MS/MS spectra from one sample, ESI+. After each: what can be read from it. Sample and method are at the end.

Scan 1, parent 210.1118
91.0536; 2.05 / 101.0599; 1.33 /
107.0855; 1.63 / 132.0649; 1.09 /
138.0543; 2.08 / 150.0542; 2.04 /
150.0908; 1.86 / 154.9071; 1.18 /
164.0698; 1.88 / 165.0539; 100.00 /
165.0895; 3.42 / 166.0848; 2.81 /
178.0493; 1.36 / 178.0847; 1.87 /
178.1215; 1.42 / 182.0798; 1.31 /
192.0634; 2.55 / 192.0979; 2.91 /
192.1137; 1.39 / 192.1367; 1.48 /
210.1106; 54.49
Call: Composition C11H16NO3+; not identified further. Retention time: 39 s.
Fragment ions: 165.0539 = C9H9O3+ loss of C2H7N; 210.1106 = C11H16NO3+ (precursor)

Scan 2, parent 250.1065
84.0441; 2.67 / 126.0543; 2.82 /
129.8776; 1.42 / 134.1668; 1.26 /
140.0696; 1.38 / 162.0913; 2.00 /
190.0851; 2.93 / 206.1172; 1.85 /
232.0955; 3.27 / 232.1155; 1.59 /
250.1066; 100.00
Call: Best ion formula, uncertain: C13H16NO4+. Retention time: 41 s.
Possible structures for C13H15NO4 [M+H]+ (probability): 3-(2,6-dimethyl-3-oxo-1,4-benzoxazin-4-yl)propanoic acid, Cc1ccc2c(c1)N(CCC(=O)O)C(=O)C(C)O2: 11%; none of these: 89%
Fragment ions: 84.0441 = C4H6NO+ loss of C9H10O3; 126.0543 = C6H8NO2+ loss of C7H8O2; 140.0696 = C7H10NO2+ loss of C6H6O2; 162.0913 = C10H12NO+ loss of C3H4O3; 190.0851 = C11H12NO2+ loss of C2H4O2; 206.1172 = C12H16NO2+ loss of CO2; 232.0955 = C13H14NO3+ loss of H2O; 250.1066 = C13H16NO4+ (precursor)

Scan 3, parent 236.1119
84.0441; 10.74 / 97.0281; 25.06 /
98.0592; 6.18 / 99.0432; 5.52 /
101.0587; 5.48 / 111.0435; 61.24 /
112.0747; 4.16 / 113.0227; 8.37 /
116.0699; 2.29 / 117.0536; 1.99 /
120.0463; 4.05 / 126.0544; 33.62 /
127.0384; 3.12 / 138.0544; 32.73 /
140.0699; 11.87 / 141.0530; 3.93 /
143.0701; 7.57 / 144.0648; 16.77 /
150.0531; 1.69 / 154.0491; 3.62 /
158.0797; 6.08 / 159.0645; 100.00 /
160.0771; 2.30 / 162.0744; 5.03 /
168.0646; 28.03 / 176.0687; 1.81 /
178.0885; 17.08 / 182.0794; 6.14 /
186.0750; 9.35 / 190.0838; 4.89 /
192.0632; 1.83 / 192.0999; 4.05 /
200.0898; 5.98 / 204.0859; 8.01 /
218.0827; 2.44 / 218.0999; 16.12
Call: Ion C9H18NO6+, likely [M+H]+ of C9H17NO6; structure open. Retention time: 53 s.
Fragment ions: 84.0441 = C4H6NO+ loss of C5H12O5; 97.0281 = C5H5O2+ loss of C4H13NO4; 98.0592 = C5H8NO+ loss of C4H10O5; 99.0432 = C5H7O2+ loss of C4H11NO4; 101.0587 = C5H9O2+ loss of C4H9NO4; 111.0435 = C6H7O2+ loss of C3H11NO4; 112.0747 = C6H10NO+ loss of C3H8O5; 113.0227 = C5H5O3+ loss of C4H13NO3; 126.0544 = C6H8NO2+ loss of C3H10O4; 138.0544 = C7H8NO2+ loss of C2H10O4; 140.0699 = C7H10NO2+ loss of C2H8O4; 143.0701 = C7H11O3+ loss of C2H7NO3; 144.0648 = C6H10NO3+ loss of C3H8O3; 158.0797 = C7H12NO3+ loss of C2H6O3; 159.0645 = C7H11O4+ loss of C2H7NO2; 168.0646 = C8H10NO3+ loss of CH8O3; 186.0750 = C8H12NO4+ loss of CH6O2; 204.0859 = C8H14NO5+ loss of CH4O

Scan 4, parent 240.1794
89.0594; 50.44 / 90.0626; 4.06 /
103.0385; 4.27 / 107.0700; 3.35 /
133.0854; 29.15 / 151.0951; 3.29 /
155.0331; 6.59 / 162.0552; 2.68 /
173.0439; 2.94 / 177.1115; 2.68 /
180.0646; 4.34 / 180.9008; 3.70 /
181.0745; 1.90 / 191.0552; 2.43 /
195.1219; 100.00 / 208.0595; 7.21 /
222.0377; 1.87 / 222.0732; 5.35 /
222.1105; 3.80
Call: Ion C10H26NO5+, likely [M+NH4]+ of C10H22O5; structure open. Retention time: 60 s.
Possible structures for C10H22O5 [M+NH4]+ (probability): 3,6,9,12-Tetraoxatetradecan-1-ol, CCOCCOCCOCCOCCO: 43%; none of these: 57%
Fragment ions: 89.0594 = C4H9O2+ loss of C6H17NO3; 103.0385 = C4H7O3+ loss of C6H19NO2; 195.1219 = C8H19O5+ loss of C2H7N

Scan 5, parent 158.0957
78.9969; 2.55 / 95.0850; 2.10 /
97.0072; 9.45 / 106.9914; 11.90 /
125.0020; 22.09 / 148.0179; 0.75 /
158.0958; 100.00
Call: Not annotated. Retention time: 178 s.

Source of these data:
Source given for the study: environmental samples
Mass spectrometer: Q Exactive
Sample: setting: Amazon rain-forest soil; extract: solid phase extraction (PPL), methanol; method: C18 reverse phase, positive mode, Q Exactive; material: soil dissolved organic matter
Dataset: Soil DOM
